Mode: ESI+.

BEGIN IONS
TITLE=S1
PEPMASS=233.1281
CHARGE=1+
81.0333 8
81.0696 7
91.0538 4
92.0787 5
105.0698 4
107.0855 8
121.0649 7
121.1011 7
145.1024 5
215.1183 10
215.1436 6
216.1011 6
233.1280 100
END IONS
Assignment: The ion is C13H17N2O2+. tR 14.0 min.
Possible structures for C13H16N2O2 [M+H]+ (probability): 2-diazo-1-spiro[adamantane-2,3'-oxirane]-2'-ylethanone, [N-]=[N+]=CC(=O)C1OC12C1CC3CC(C1)CC2C3: 0.19; other: 0.81
Fragment ions: 233.1280 = C13H17N2O2+ precursor; 216.1011 = C13H14NO2+ (NH3 lost); 215.1183 = C13H15N2O+ (H2O lost); 121.1011 = C9H13+; 121.0649 = C8H9O+; 107.0855 = C8H11+; 105.0698 = C8H9+; 91.0538 = C7H7+; 81.0696 = C6H9+; 81.0333 = C5H5O+

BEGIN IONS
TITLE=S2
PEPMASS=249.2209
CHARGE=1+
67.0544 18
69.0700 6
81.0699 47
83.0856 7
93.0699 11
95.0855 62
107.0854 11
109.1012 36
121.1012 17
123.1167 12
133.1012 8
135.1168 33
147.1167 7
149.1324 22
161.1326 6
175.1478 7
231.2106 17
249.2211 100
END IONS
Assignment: The ion is C17H29O+. tR 14.1 min.
Fragment ions: 249.2211 = C17H29O+ precursor; 231.2106 = C17H27+ (H2O lost); 175.1478 = C13H19+ (C4H10O lost); 161.1326 = C12H17+ (C5H12O lost); 149.1324 = C11H17+; 147.1167 = C11H15+; 135.1168 = C10H15+; 133.1012 = C10H13+; 123.1167 = C9H15+; 121.1012 = C9H13+; 109.1012 = C8H13+; 107.0854 = C8H11+; 95.0855 = C7H11+; 93.0699 = C7H9+; 83.0856 = C6H11+; 81.0699 = C6H9+; 69.0700 = C5H9+; 67.0544 = C5H7+

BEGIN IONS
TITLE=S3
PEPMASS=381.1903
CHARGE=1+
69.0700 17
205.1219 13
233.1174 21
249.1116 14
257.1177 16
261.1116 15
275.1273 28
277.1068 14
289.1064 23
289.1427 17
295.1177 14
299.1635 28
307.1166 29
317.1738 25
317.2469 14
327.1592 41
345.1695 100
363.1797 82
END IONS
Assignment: Ion C20H29O7+, likely [M+H]+ of C20H28O7; structure open. tR 13.8 min.
Possible structures for C20H28O7 [M+H]+ (probability): CC(C)=CCC1(O)C(=O)C(C(=O)C(C)C)=C(O)C1(O)C(=O)C=CC(C)(C)O: 0.32; CC(C)=CC1OC(C)(C)C2CC3(O)C(=O)C(C(=O)C(C)C)=C(O)C3(O)C12O: 0.04; CC(C)=CC1C(=O)C2(O)C(O)=C(C(=O)C(C)C)C(=O)C2(O)CC1C(C)(C)O: 0.03; other: 0.61
Fragment ions: 363.1797 = C20H27O6+ (H2O lost); 345.1695 = C20H25O5+ (2 H2O lost); 327.1592 = C20H23O4+ (3 H2O lost); 317.1738 = C19H25O4+ (CH2O2 + H2O lost); 307.1166 = C16H19O6+ (C4H10O lost); 299.1635 = C19H23O3+ (CH6O4 lost); 295.1177 = C15H19O6+ (C5H10O lost); 289.1427 = C17H21O4+ (C3H8O3 lost); 277.1068 = C15H17O5+; 275.1273 = C16H19O4+; 261.1116 = C15H17O4+; 249.1116 = C14H17O4+; 233.1174 = C14H17O3+; 205.1219 = C13H17O2+; 69.0700 = C5H9+

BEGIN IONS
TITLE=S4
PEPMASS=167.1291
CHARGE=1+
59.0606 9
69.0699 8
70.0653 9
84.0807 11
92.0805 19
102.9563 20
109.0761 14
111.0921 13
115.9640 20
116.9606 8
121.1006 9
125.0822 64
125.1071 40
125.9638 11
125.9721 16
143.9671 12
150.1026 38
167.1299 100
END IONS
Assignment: The ion is C8H15N4+. tR 14.1 min.
Fragment ions: 167.1299 = C8H15N4+ precursor; 150.1026 = C8H12N3+ (NH3 lost); 125.1071 = C7H13N2+ (CH2N2 lost); 125.0822 = C5H9N4+ (C3H6 lost); 111.0921 = C6H11N2+ (C2H4N2 lost); 109.0761 = C6H9N2+ (C2H6N2 lost); 84.0807 = C5H10N+ (C3H5N3 lost); 70.0653 = C4H8N+ (C4H7N3 lost); 69.0699 = C5H9+ (C3H6N4 lost); 59.0606 = C2H7N2+

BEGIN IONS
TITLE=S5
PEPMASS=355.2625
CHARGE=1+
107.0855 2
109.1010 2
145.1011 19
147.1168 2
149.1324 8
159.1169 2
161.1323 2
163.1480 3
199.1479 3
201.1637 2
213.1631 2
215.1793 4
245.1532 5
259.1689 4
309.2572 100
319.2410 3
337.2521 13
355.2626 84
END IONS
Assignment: The ion is C24H35O2+. Likely class: Steroids and steroid derivatives. tR 14.1 min.
Fragment ions: 355.2626 = C24H35O2+ precursor; 337.2521 = C24H33O+ (H2O lost); 309.2572 = C23H33+ (CH2O2 lost); 259.1689 = C17H23O2+ (C7H12 lost); 245.1532 = C16H21O2+; 149.1324 = C11H17+; 145.1011 = C11H13+

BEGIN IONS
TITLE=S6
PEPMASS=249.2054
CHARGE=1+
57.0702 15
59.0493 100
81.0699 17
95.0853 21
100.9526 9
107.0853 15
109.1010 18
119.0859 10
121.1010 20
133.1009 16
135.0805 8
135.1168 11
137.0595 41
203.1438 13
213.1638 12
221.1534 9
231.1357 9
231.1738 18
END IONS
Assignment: Ion C13H29O4+, likely [M+H]+ of C13H28O4; structure open. Likely class: Organooxygen compounds. tR 13.9 min.
Fragment ions: 135.1168 = C10H15+; 133.1009 = C10H13+; 121.1010 = C9H13+; 119.0859 = C9H11+; 109.1010 = C8H13+; 107.0853 = C8H11+; 95.0853 = C7H11+; 81.0699 = C6H9+; 59.0493 = C3H7O+; 57.0702 = C4H9+

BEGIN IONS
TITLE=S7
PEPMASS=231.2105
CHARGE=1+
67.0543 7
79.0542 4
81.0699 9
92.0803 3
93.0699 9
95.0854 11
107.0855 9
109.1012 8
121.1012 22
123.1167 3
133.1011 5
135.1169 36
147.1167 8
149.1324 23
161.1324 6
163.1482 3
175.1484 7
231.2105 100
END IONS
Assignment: The ion is C17H27+. Possibly an in-source product of S2. tR 14.1 min.
Fragment ions: 231.2105 = C17H27+ precursor; 175.1484 = C13H19+ (C4H8 lost); 163.1482 = C12H19+ (C5H8 lost); 161.1324 = C12H17+ (C5H10 lost); 149.1324 = C11H17+ (C6H10 lost); 147.1167 = C11H15+ (C6H12 lost); 135.1169 = C10H15+ (C7H12 lost); 133.1011 = C10H13+ (C7H14 lost); 123.1167 = C9H15+; 121.1012 = C9H13+; 109.1012 = C8H13+; 107.0855 = C8H11+; 95.0854 = C7H11+; 93.0699 = C7H9+; 81.0699 = C6H9+; 79.0542 = C6H7+; 67.0543 = C5H7+

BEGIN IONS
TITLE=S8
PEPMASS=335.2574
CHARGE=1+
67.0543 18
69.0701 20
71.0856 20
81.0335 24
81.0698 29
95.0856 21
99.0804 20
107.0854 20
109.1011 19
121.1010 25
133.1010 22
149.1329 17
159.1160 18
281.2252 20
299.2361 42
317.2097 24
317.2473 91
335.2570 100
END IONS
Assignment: The ion is C21H35O3+. tR 13.9 min.
Fragment ions: 335.2570 = C21H35O3+ precursor; 317.2473 = C21H33O2+ (H2O lost); 299.2361 = C21H31O+ (2 H2O lost); 159.1160 = C12H15+; 149.1329 = C11H17+; 133.1010 = C10H13+; 121.1010 = C9H13+; 109.1011 = C8H13+; 107.0854 = C8H11+; 99.0804 = C6H11O+; 95.0856 = C7H11+; 81.0698 = C6H9+; 81.0335 = C5H5O+; 71.0856 = C5H11+; 69.0701 = C5H9+; 67.0543 = C5H7+

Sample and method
Source: Homo sapiens
Sample: extract: wet; treatment: omnivore diet; method: LC-MS/MS positive, data-dependent MS2 setting IE1; material: stool
Title: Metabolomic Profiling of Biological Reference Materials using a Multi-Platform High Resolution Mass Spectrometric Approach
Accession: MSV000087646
